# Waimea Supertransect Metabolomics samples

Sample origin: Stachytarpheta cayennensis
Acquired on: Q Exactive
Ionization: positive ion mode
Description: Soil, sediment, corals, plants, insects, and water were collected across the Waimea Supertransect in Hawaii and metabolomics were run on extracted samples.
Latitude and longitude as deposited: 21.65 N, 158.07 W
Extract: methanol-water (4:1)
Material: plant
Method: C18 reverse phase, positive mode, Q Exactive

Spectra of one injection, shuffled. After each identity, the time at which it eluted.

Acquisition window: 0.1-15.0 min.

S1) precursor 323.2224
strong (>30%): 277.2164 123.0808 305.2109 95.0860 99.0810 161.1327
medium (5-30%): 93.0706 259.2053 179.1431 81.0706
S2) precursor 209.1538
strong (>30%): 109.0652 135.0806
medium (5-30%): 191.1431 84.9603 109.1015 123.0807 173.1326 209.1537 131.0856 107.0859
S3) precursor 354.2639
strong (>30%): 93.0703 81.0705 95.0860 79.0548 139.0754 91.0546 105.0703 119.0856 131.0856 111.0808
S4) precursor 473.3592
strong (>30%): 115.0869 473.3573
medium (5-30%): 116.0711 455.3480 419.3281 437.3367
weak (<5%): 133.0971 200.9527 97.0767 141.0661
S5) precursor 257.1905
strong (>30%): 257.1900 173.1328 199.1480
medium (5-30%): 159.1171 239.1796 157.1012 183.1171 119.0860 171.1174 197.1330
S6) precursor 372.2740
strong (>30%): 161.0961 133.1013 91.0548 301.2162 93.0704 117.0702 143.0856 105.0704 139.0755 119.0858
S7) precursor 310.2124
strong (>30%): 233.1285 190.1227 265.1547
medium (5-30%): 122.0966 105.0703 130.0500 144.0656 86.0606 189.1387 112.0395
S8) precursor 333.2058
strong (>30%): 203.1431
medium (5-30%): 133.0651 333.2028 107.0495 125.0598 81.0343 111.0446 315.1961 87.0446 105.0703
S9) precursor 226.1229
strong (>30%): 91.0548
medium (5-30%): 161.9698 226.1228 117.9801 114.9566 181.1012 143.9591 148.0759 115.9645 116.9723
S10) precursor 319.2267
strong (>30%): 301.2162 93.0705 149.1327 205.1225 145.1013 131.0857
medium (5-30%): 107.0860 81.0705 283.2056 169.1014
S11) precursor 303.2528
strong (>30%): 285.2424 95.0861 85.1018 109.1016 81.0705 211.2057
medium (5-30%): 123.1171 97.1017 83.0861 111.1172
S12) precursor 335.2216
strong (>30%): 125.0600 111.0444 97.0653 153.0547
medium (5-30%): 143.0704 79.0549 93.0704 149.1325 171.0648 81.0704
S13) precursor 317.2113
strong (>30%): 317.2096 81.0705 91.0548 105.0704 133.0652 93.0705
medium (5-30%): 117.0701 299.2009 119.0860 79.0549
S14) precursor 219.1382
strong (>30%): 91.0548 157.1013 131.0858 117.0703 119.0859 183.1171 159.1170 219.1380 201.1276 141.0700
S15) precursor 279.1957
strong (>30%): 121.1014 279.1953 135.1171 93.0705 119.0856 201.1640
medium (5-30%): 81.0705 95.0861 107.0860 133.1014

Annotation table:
S1 (323.2224): Composition C19H31O4+; not identified further. Observed at 5.4 min.
Fragment ions: m/z 277.2164 C18H29O2+ loss of CH2O2 | m/z 179.1431 C12H19O+ | m/z 161.1327 C12H17+ | m/z 123.0808 C8H11O+ | m/z 99.0810 C6H11O+ | m/z 95.0860 C7H11+ | m/z 93.0706 C7H9+ | m/z 81.0706 C6H9+
S2 (209.1538): Likely formula C13H20O2 ([M+H]+, ion C13H21O2+). Confidence 0.84. Observed at 4.1 min.
Fragment ions: m/z 209.1537 precursor | m/z 191.1431 C13H19O+ loss of H2O | m/z 173.1326 C13H17+ loss of 2 H2O | m/z 135.0806 C9H11O+ loss of C4H10O | m/z 131.0856 C10H11+ loss of C3H10O2 | m/z 123.0807 C8H11O+ loss of C5H10O | m/z 109.1015 C8H13+ | m/z 109.0652 C7H9O+ | m/z 107.0859 C8H11+
S3 (354.2639): Composition C20H36NO4+; not identified further. Observed at 5.7 min.
Fragment ions: m/z 139.0754 C8H11O2+ | m/z 131.0856 C10H11+ | m/z 119.0856 C9H11+ | m/z 111.0808 C7H11O+ | m/z 105.0703 C8H9+ | m/z 95.0860 C7H11+ | m/z 93.0703 C7H9+ | m/z 91.0546 C7H7+ | m/z 81.0705 C6H9+ | m/z 79.0548 C6H7+
S4 (473.3592): Likely formula C25H48N2O6 ([M+H]+, ion C25H49N2O6+). Likely class: Carboxylic acids and derivatives. Observed at 4.2 min.
Ranked candidates for C25H48N2O6 [M+H]+: 0.07 NCCCC(NC(=O)CC(O)CCCCCCCCCCCCCCCCC(=O)O)C(=O)O (in silico) | 0.04 CCCCCC(O)CCC1C(O)CC(O)C1CCCCCCC(=O)NC(CCCN)C(=O)O (in silico) | 0.89 none of these
Fragment ions: m/z 473.3573 precursor | m/z 455.3480 C25H47N2O5+ loss of H2O | m/z 419.3281 C25H43N2O3+ loss of 3 H2O | m/z 133.0971 C5H13N2O2+ | m/z 116.0711 C5H10NO2+ | m/z 115.0869 C5H11N2O+
S5 (257.1905): Composition C18H25O+; not identified further. Likely class: Prenol lipids. Observed at 5.2 min.
Fragment ions: m/z 257.1900 precursor | m/z 239.1796 C18H23+ loss of H2O | m/z 199.1480 C15H19+ loss of C3H6O | m/z 197.1330 C15H17+ loss of C3H8O | m/z 183.1171 C14H15+ loss of C4H10O | m/z 173.1328 C13H17+ loss of C5H8O | m/z 171.1174 C13H15+ loss of C5H10O | m/z 159.1171 C12H15+ loss of C6H10O | m/z 157.1012 C12H13+ | m/z 119.0860 C9H11+
S6 (372.2740): Likely formula C20H34O5 ([M+NH4]+, ion C20H38NO5+). Likely class: Fatty Acyls. Observed at 4.7 min.
Ranked candidates for C20H34O5 [M+NH4]+: 0.35 13,14-dihydro-15-keto-PGF2alpha (LMFA03010027), CCCCCC(=O)CCC1C(O)CC(O)C1CC=CCCCC(=O)O | 0.65 none of these
Fragment ions: m/z 301.2162 C20H29O2+ loss of H9NO3 | m/z 161.0961 C11H13O+ | m/z 143.0856 C11H11+ | m/z 139.0755 C8H11O2+ | m/z 133.1013 C10H13+ | m/z 119.0858 C9H11+ | m/z 117.0702 C9H9+ | m/z 105.0704 C8H9+ | m/z 93.0704 C7H9+ | m/z 91.0548 C7H7+
S7 (310.2124): Tentative composition C16H28N3O3+. Observed at 3.9 min.
Ranked candidates for C16H24N2O3 [M+NH4]+: 0.21 propyl N-[4-oxo-4-(2-phenylethylamino)butyl]carbamate, CCCOC(=O)NCCCC(=O)NCCc1ccccc1 | 0.06 ethyl N-[5-oxo-5-(2-phenylethylamino)pentyl]carbamate, CCOC(=O)NCCCCC(=O)NCCc1ccccc1 | 0.73 none of these
Fragment ions: m/z 265.1547 C14H21N2O3+ loss of C2H7N | m/z 233.1285 C13H17N2O2+ loss of C3H11NO | m/z 190.1227 C12H16NO+ | m/z 189.1387 C12H17N2+ | m/z 144.0656 C6H10NO3+ | m/z 130.0500 C5H8NO3+ | m/z 122.0966 C8H12N+ | m/z 112.0395 C5H6NO2+ | m/z 105.0703 C8H9+ | m/z 86.0606 C4H8NO+
S8 (333.2058): Composition C20H29O4+; not identified further. Observed at 4.9 min.
Fragment ions: m/z 315.1961 C20H27O3+ loss of H2O | m/z 203.1431 C14H19O+ | m/z 133.0651 C9H9O+ | m/z 125.0598 C7H9O2+ | m/z 111.0446 C6H7O2+ | m/z 107.0495 C7H7O+ | m/z 105.0703 C8H9+ | m/z 87.0446 C4H7O2+ | m/z 81.0343 C5H5O+
S9 (226.1229): Composition C15H16NO+; not identified further. Likely class: Benzene and substituted derivatives. Observed at 5.0 min.
Fragment ions: m/z 226.1228 precursor | m/z 181.1012 C14H13+ loss of CH3NO | m/z 148.0759 C9H10NO+ loss of C6H6 | m/z 91.0548 C7H7+
S10 (319.2267): Composition C20H31O3+; not identified further. Confidence 1.00. Observed at 5.1 min.
Fragment ions: m/z 301.2162 C20H29O2+ loss of H2O | m/z 283.2056 C20H27O+ loss of 2 H2O | m/z 205.1225 C13H17O2+ | m/z 169.1014 C13H13+ | m/z 149.1327 C11H17+ | m/z 145.1013 C11H13+ | m/z 131.0857 C10H11+ | m/z 107.0860 C8H11+ | m/z 93.0705 C7H9+ | m/z 81.0705 C6H9+
S11 (303.2528): Level 3: C17H34O4 | [M+H]+ | MG 14:0 or isomer. Belongs to monoacylglycerol. Observed at 5.6 min.
Fragment ions: m/z 285.2424 C17H33O3+ loss of H2O | m/z 211.2057 C14H27O+ loss of C3H8O3 | m/z 123.1171 C9H15+ | m/z 111.1172 C8H15+ | m/z 109.1016 C8H13+ | m/z 97.1017 C7H13+ | m/z 95.0861 C7H11+ | m/z 85.1018 C6H13+ | m/z 83.0861 C6H11+ | m/z 81.0705 C6H9+
S12 (335.2216): Composition C20H31O4+; not identified further. Observed at 5.6 min.
Fragment ions: m/z 171.0648 C8H11O4+ | m/z 153.0547 C8H9O3+ | m/z 149.1325 C11H17+ | m/z 143.0704 C7H11O3+ | m/z 125.0600 C7H9O2+ | m/z 111.0444 C6H7O2+ | m/z 97.0653 C6H9O+ | m/z 93.0704 C7H9+ | m/z 81.0704 C6H9+ | m/z 79.0549 C6H7+
S13 (317.2113): Level 3: C20H28O3 | [M+H]+ | CCCCC=CC=CC1=C(C=CCCCCC(=O)O)CCC1=O or isomer. Observed at 5.2 min.
Fragment ions: m/z 317.2096 precursor | m/z 299.2009 C20H27O2+ loss of H2O | m/z 133.0652 C9H9O+ | m/z 119.0860 C9H11+ | m/z 117.0701 C9H9+ | m/z 105.0704 C8H9+ | m/z 93.0705 C7H9+ | m/z 91.0548 C7H7+ | m/z 81.0705 C6H9+ | m/z 79.0549 C6H7+
S14 (219.1382): Composition C14H19O2+; not identified further. Confidence 1.00. Observed at 5.1 min.
Fragment ions: m/z 219.1380 precursor | m/z 201.1276 C14H17O+ loss of H2O | m/z 183.1171 C14H15+ loss of 2 H2O | m/z 159.1170 C12H15+ loss of C2H4O2 | m/z 157.1013 C12H13+ loss of C2H6O2 | m/z 141.0700 C11H9+ loss of C3H10O2 | m/z 131.0858 C10H11+ loss of C4H8O2 | m/z 119.0859 C9H11+ | m/z 117.0703 C9H9+ | m/z 91.0548 C7H7+
S15 (279.1957): Composition C17H27O3+; not identified further. Confidence 0.98. Observed at 4.9 min.
Fragment ions: m/z 279.1953 precursor | m/z 201.1640 C15H21+ loss of C2H6O3 | m/z 135.1171 C10H15+ | m/z 133.1014 C10H13+ | m/z 121.1014 C9H13+ | m/z 119.0856 C9H11+ | m/z 107.0860 C8H11+ | m/z 95.0861 C7H11+ | m/z 93.0705 C7H9+ | m/z 81.0705 C6H9+
